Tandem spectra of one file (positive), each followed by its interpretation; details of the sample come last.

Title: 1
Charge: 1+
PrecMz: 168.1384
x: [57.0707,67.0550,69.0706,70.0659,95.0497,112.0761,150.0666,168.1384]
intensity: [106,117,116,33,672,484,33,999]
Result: Ion C10H18NO+, likely [M+H]+ of C10H17NO; structure open. Retention 218 s.
Possible structures for C10H17NO [M+H]+ (probability): N-(2-methylpropyl)hexa-2,4-dienamide, CC=CC=CC(=O)NCC(C)C (0.26); not listed (0.74)

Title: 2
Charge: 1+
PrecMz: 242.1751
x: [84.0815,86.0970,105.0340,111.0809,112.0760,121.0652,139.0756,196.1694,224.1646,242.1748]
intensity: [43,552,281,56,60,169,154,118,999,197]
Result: Ion C13H24NO3+, likely [M+H]+ of C13H23NO3; structure open. Retention 205 s.
Possible structures for C13H23NO3 [M+H]+ (probability): O=C(O)CCCCCCC(=O)N1CCCCC1 (in silico) (0.19); not listed (0.81)

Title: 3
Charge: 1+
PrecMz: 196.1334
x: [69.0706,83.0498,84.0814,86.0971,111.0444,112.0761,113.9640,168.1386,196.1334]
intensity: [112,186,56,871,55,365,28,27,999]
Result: Ion formula C11H18NO2+; adduct and structure open. Retention 206 s.

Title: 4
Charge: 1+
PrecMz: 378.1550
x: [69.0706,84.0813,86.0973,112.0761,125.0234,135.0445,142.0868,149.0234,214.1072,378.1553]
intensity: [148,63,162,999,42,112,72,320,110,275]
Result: The ion is best explained as C19H24NO7+. Retention 190 s.

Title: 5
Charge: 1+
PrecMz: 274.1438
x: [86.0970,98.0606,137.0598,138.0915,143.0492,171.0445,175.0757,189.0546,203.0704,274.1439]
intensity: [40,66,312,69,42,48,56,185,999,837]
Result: Ion formula C16H20NO3+; adduct and structure open. Retention 226 s.

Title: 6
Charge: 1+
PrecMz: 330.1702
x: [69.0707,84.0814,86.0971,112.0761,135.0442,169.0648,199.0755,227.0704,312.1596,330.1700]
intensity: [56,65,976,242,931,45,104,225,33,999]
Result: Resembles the [M+H]+ spectrum of piperettine (O=C(CCCCC=Cc1ccc2c(c1)OCO2)N1CCCCC1, m/z 316.1907); the precursor differs by +O -H2. Formula C19H23NO4, [M+H]+. Probably CH2 oxidized to a carbonyl; the site is not known. Treat the relationship as a lead only. Retention 205 s.

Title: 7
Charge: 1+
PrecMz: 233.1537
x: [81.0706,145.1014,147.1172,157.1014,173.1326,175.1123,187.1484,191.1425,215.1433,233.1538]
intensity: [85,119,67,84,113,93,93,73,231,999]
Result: Ion formula C15H21O2+; adduct and structure open. Retention 205 s.

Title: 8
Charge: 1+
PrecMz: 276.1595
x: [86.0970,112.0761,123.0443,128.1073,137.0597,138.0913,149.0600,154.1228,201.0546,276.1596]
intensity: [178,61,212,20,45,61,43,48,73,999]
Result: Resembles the [M+H]+ spectrum of Piperanine (O=C(C=CCCc1ccc2c(c1)OCO2)N1CCCCC1, m/z 288.1594); the precursor differs by -C. Formula C16H21NO3, [M+H]+. The scaffold is a hypothesis. Retention 211 s.

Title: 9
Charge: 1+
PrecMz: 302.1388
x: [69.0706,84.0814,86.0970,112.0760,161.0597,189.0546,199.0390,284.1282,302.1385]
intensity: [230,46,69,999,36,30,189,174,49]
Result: Level 3: C17H19NO4 | [M+H]+ | O=C(C1OC1C=Cc1ccc2c(c1)OCO2)N1CCCCC1 or isomer. Retention 213 s.

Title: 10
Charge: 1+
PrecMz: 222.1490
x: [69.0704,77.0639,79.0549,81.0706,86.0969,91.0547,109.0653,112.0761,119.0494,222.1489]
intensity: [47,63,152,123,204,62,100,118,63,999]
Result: Ion formula C13H20NO2+; adduct and structure open. Retention 195 s.

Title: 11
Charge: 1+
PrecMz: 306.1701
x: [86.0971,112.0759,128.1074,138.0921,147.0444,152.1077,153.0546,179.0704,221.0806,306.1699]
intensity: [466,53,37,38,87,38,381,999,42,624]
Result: Ion formula C17H24NO4+; adduct and structure open. Retention 209 s.
Possible structures (probability): COc1cc(CCC(O)CC(=O)N2CCCCC2)cc(O)c1O as [M+H-H2O]+ (in silico) (0.07); COc1cc(CCC=CC(=O)N2CCCCC2)cc(O)c1O as [M+H]+ (in silico) (0.04); not listed (0.89)

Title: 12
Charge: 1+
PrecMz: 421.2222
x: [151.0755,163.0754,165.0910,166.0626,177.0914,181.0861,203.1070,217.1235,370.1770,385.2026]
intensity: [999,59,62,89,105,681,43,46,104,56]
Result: Ion C23H33O7+, likely [M+H]+ of C23H32O7; structure open. Retention 223 s.
Possible structures for C23H32O7 [M+H]+ (probability): COc1ccc(CC(CO)C(CO)Cc2cc(OC)c(OC)c(OC)c2)cc1OC (0.48); not listed (0.52)

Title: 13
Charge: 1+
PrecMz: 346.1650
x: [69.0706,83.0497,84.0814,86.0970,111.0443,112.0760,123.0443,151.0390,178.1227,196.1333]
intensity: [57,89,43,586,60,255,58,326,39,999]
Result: Ion C19H24NO5+, likely [M+H]+ of C19H23NO5; structure open. Retention 205 s.
Possible structures for C19H23NO5 [M+H]+ (probability): O=C(C=CC=CC(O)C(O)c1ccc2c(c1)OCO2)N1CCCCC1 (in silico) (0.17); not listed (0.83)

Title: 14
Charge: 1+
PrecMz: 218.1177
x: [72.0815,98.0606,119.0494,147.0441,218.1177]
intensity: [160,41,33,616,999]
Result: Ion C13H16NO2+, likely [M+H]+ of C13H15NO2; structure open. Retention 194 s.
Possible structures for C13H15NO2 [M+H]+ (probability): 3-(4-hydroxyphenyl)-1-pyrrolidin-1-ylprop-2-en-1-one, O=C(C=Cc1ccc(O)cc1)N1CCCC1 (0.12); not listed (0.88)

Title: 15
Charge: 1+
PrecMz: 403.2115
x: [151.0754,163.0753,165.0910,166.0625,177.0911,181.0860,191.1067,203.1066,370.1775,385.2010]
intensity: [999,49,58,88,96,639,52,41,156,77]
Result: Ion formula C23H31O6+; adduct and structure open. Retention 222 s.

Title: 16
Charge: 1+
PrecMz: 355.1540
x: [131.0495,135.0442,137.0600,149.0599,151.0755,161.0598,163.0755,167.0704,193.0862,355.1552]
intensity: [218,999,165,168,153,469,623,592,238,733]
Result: Ion formula C21H23O5+; adduct and structure open. Retention 219 s.

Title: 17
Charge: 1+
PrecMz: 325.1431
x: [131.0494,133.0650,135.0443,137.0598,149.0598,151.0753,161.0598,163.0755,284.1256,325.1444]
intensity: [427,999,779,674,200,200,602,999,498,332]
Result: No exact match. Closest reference: Secoisolariciresinol, COc1cc(CC(CO)C(CO)Cc2ccc(O)c(OC)c2)ccc1O ([M+H-2H2O]+ 327.1591), shifted by -2.0157 (-H2). That gives C20H21O4+. The link is tentative. Retention 219 s.

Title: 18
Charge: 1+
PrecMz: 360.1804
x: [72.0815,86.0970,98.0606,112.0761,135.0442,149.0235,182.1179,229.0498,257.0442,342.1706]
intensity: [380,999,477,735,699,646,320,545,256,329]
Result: Ion C20H26NO5+, likely [M+H]+ of C20H25NO5; structure open. Retention 209 s.

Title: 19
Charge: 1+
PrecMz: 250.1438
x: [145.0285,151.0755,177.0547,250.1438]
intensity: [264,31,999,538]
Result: Ion formula C14H20NO3+; adduct and structure open. Retention 210 s.

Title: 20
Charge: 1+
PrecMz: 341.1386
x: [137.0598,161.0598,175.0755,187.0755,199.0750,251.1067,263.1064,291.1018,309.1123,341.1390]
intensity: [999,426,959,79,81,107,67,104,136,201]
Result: Ion formula C20H21O5+; adduct and structure open. Retention 193 s.

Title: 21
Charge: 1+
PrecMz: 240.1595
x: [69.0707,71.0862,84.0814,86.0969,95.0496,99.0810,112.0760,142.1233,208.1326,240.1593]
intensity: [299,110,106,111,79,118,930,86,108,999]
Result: Ion formula C13H22NO3+; adduct and structure open. Retention 215 s.

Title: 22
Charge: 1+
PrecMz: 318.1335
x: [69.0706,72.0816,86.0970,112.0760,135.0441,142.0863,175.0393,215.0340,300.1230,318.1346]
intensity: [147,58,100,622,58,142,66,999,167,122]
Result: Ion C17H20NO5+, likely [M+H]+ of C17H19NO5; structure open. Retention 199 s.
Possible structures for C17H19NO5 [M+H]+ (probability): O=C(C1OC1C1OC1c1ccc2c(c1)OCO2)N1CCCCC1 (in silico) (0.20); O=C(C=CC(O)C(=O)N1CCCCC1)c1ccc2c(c1)OCO2 (0.05); not listed (0.75)

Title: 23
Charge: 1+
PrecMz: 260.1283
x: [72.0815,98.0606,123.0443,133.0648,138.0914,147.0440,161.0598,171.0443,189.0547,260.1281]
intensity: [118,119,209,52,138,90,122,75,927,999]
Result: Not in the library, but it fragments like Piperyline (O=C(C=CC=Cc1ccc2c(c1)OCO2)N1CCCC1) offset by -12.0000 = -C. Formula C15H17NO3, [M+H]+. The scaffold is a hypothesis. Retention 195 s.

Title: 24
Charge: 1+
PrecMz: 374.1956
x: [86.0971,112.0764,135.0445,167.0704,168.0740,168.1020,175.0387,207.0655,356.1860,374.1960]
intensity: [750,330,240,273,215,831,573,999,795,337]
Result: Tentative composition C21H28NO5+. Retention 203 s.

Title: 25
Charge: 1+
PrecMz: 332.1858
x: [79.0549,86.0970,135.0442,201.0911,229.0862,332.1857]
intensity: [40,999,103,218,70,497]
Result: Ion formula C19H26NO4+; adduct and structure open. Retention 207 s.

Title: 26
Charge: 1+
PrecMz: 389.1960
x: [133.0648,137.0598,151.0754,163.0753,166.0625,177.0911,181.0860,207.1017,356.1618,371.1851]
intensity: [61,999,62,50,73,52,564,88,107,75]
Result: Ion C22H29O6+, likely [M+H]+ of C22H28O6; structure open. Retention 204 s.
Possible structures for C22H28O6 [M+H]+ (probability): COc1cc(CC2COCC2Cc2cc(OC)c(OC)c(OC)c2)ccc1O (0.33); not listed (0.67)

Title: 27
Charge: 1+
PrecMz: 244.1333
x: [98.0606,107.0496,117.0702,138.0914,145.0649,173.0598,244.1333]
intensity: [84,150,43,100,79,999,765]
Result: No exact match. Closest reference: Piperlotine A, COc1ccc(C=CC(=O)N2CCCC2)cc1 ([M+H]+ 232.1332), shifted by +12.0000 (+C). Formula C15H17NO2, [M+H]+. Treat the relationship as a lead only. Retention 214 s.

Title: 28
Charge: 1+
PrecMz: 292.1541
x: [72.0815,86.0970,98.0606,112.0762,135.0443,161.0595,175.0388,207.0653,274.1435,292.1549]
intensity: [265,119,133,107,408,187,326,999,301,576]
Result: Ion formula C16H22NO4+; adduct and structure open. Retention 216 s.

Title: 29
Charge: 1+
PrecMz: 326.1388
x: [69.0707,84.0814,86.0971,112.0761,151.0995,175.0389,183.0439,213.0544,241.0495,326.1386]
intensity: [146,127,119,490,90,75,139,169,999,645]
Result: Ion formula C19H20NO4+; adduct and structure open. Retention 194 s.

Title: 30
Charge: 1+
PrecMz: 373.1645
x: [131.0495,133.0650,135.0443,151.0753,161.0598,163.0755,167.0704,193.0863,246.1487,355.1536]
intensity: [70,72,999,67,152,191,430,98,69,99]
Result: Ion formula C21H25O6+; adduct and structure open. Retention 220 s.

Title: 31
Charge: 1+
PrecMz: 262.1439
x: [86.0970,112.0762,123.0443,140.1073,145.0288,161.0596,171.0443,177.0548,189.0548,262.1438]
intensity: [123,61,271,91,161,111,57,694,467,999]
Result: Ion formula C15H20NO3+; adduct and structure open. Retention 210 s.

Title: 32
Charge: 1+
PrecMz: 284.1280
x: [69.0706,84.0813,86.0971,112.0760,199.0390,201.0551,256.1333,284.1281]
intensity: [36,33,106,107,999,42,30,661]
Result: Ion formula C17H18NO3+; adduct and structure open. Retention 224 s.

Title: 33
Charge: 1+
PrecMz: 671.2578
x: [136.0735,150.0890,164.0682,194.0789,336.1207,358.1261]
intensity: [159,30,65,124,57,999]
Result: Not annotated. Retention 196 s.

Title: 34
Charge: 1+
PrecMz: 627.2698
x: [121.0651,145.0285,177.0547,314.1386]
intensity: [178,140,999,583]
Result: Ion formula C36H39N2O8+; adduct and structure open. Retention 198 s.

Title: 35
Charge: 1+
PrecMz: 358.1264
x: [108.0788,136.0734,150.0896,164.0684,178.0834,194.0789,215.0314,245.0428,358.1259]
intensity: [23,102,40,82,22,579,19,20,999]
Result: Ion C17H21NNaO6+, likely [M+Na]+ of C17H21NO6; structure open. Retention 192 s.

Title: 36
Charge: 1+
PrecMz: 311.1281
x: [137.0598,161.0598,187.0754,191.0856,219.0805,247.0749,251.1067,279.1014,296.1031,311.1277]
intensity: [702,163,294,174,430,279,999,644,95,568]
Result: Ion formula C19H19O4+; adduct and structure open. Retention 192 s.

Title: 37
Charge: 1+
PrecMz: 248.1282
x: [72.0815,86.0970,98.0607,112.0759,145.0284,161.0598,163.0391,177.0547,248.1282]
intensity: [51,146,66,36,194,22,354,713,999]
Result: Ion C14H18NO3+, likely [M+H]+ of C14H17NO3; structure open. Retention 192 s.
Possible structures for C14H17NO3 [M+H]+ (probability): COc1cc(C=CC(=O)N2CCCC2)ccc1O (0.21); COc1ccc(C=CC(=O)N2CCCC2)cc1O (0.06); not listed (0.73)

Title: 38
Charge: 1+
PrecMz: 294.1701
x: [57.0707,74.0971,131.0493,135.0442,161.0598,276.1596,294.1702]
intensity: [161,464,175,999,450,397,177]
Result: Ion formula C16H24NO4+; adduct and structure open. Retention 225 s.

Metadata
Source given for the study: Homo sapiens
Mass spectrometer: Q Exactive
Extract: methanol-water (1:1)
Method: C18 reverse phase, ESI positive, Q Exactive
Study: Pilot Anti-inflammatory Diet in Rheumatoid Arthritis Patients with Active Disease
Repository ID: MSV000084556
